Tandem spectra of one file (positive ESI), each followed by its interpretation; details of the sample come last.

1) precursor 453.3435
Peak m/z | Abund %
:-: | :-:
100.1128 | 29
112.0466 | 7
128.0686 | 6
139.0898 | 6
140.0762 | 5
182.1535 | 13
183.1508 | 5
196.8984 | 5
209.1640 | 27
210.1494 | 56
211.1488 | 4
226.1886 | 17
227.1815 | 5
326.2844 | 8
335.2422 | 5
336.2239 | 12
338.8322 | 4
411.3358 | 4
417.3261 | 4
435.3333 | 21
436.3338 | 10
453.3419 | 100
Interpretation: The ion is C24H45N4O4+. (p = 1.00). Retention time: 192 s.
Assigned peaks: 100.1128 = C6H14N+; 182.1535 = C11H20NO+; 209.1640 = C12H21N2O+; 210.1494 = C12H20NO2+; 211.1488 = C16H19+; 326.2844 = C23H36N+; 335.2422 = C18H31N4O2+; 435.3333 = C24H43N4O3+ loss of H2O; 453.3419 = C24H45N4O4+ precursor

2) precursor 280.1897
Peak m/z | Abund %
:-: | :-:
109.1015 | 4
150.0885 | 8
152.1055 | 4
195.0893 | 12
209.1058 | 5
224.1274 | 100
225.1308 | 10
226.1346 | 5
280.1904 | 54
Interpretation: C16H26NO3+; most likely C16H25NO3 as [M+H]+. No structure assigned. (p = 0.96). Retention time: 360 s.
Assigned peaks: 109.1015 = C8H13+; 224.1274 = C12H18NO3+ loss of C4H8; 280.1904 = C16H26NO3+ precursor

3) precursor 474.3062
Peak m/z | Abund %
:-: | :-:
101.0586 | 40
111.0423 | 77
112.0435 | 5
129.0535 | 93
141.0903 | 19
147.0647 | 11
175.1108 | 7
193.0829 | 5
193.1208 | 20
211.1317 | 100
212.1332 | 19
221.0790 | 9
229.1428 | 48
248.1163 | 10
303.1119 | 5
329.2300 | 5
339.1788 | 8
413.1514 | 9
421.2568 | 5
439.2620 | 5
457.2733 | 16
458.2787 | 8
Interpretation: C24H44NO8+; most likely C24H40O8 as [M+NH4]+. No structure assigned. (p = 0.94). Retention time: 379 s.
Possible structures for C24H40O8 [M+NH4]+ (probability): O=C1CCCCC(=O)OCCCCCCOC(=O)CCCCC(=O)OCCCCCCO1 (in silico): 0.21; something else: 0.79
Assigned peaks: 101.0586 = C5H9O2+; 129.0535 = C6H9O3+; 141.0903 = C8H13O2+; 147.0647 = C6H11O4+; 175.1108 = C12H15O+; 193.1208 = C12H17O2+; 211.1317 = C12H19O3+; 221.0790 = C12H13O4+; 229.1428 = C12H21O4+; 329.2300 = C18H33O5+; 421.2568 = C24H37O6+ loss of 2 H2O + NH3

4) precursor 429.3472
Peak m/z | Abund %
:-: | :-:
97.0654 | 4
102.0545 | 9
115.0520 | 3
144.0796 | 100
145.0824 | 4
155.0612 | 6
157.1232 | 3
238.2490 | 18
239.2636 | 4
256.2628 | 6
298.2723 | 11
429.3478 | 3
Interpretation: The ion is C27H45N2O2+. (p = 0.97). Retention time: 387 s.
Assigned peaks: 97.0654 = C6H9O+; 102.0545 = C4H8NO2+; 144.0796 = C10H10N+; 155.0612 = C10H7N2+; 256.2628 = C16H34NO+; 298.2723 = C18H36NO2+; 429.3478 = C27H45N2O2+ precursor

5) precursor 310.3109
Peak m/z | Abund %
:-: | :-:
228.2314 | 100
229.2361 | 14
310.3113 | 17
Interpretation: C20H40NO+; most likely C20H39NO as [M+H]+. No structure assigned. (p = 0.92). Retention time: 466 s.
Possible structures for C20H39NO [M+H]+ (probability): N-cyclohexyltetradecanamide, CCCCCCCCCCCCCC(=O)NC1CCCCC1: 0.46; something else: 0.54
Assigned peaks: 228.2314 = C14H30NO+ loss of C6H10; 310.3113 = C20H40NO+ precursor

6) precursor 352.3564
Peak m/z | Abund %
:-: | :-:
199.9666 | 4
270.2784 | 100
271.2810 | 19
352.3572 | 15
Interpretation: C23H46NO+; most likely C23H45NO as [M+H]+. No structure assigned. (p = 0.91). Retention time: 510 s.
Possible structures for C23H45NO [M+H]+ (probability): N-cyclohexylheptadecanamide, CCCCCCCCCCCCCCCCC(=O)NC1CCCCC1: 0.25; CCCCCCCCCCCCCCCC(=O)N(C)C1CCCCC1 (in silico): 0.04; something else: 0.71
Assigned peaks: 270.2784 = C17H36NO+ loss of C6H10; 352.3572 = C23H46NO+ precursor

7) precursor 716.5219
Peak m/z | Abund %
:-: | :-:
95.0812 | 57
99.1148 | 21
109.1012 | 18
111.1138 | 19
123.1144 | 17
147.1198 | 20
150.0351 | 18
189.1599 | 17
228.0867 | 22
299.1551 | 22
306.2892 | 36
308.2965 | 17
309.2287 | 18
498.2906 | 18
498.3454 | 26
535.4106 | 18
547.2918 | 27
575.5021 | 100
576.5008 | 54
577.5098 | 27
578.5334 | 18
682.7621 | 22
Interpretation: PE 34:2, C39H74NO8P, [M+H]+; phosphatidylethanolamine by its class-specific fragments. Sum composition; the individual chains are not resolved. Retention time: 516 s.
Assigned peaks: 109.1012 = C8H13+; 228.0867 = C10H14NO5+; 308.2965 = C20H38NO+; 575.5021 = C37H67O4+

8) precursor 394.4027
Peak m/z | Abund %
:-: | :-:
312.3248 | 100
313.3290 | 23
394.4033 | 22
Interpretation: C26H52NO+; most likely C26H51NO as [M+H]+. No structure assigned. (p = 0.94). Retention time: 558 s.
Possible structures for C26H51NO [M+H]+ (probability): CCCCCCCCCCCCCCCCCCCC(=O)NC1CCCCC1 (in silico): 0.17; something else: 0.83
Assigned peaks: 312.3248 = C20H42NO+ loss of C6H10; 394.4033 = C26H52NO+ precursor

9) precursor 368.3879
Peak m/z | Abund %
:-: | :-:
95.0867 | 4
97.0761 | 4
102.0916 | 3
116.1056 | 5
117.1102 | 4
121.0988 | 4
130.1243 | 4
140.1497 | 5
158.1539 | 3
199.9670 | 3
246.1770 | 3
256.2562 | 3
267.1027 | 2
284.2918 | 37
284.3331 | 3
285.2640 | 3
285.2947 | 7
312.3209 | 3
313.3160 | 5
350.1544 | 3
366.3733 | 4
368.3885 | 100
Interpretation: C24H50NO+; most likely C24H49NO as [M+H]+. No structure assigned. (p = 0.96). Retention time: 569 s.
Possible structures for C24H49NO [M+H]+ (probability): N-hexyloctadecanamide, CCCCCCCCCCCCCCCCCC(=O)NCCCCCC: 0.37; something else: 0.63
Assigned peaks: 95.0867 = C7H11+; 102.0916 = C5H12NO+; 116.1056 = C6H14NO+; 158.1539 = C9H20NO+; 284.2918 = C18H38NO+ loss of C6H12; 368.3885 = C24H50NO+ precursor

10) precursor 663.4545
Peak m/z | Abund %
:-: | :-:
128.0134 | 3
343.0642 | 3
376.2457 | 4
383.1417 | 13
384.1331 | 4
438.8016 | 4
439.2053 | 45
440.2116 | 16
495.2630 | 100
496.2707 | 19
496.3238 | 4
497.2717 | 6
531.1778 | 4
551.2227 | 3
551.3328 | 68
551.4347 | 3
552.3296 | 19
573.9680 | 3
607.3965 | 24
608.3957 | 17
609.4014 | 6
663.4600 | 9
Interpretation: Neutral formula C42H63O4P ([M+H]+); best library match Tris(2,4-di-tert-butylphenyl)phosphate, SMILES CC(C)(C)c1ccc(OP(=O)(Oc2ccc(C(C)(C)C)cc2C(C)(C)C)Oc2ccc(C(C)(C)C)cc2C(C)(C)C)c(C(C)(C)C)c1. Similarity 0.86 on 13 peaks. Retention time: 620 s.
Assigned peaks: 383.1417 = C22H24O4P+; 439.2053 = C26H32O4P+; 495.2630 = C30H40O4P+

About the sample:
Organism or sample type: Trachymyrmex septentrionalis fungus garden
MS platform: maXis
Preparation in this study: Fungus garden extracted with DCM:MeOH 2:1; UPLC on Kinetex 1.7 um C18 column (50x2.1 mm) with maXis Q-TOF (Bruker) ESI MS/MS.
Material: fungus garden
Method: C18 UHPLC, maXis Q-TOF ESI
Extract: DCM:MeOH 2:1
Data set: 20180213 NSF FGA metadata MassIVE
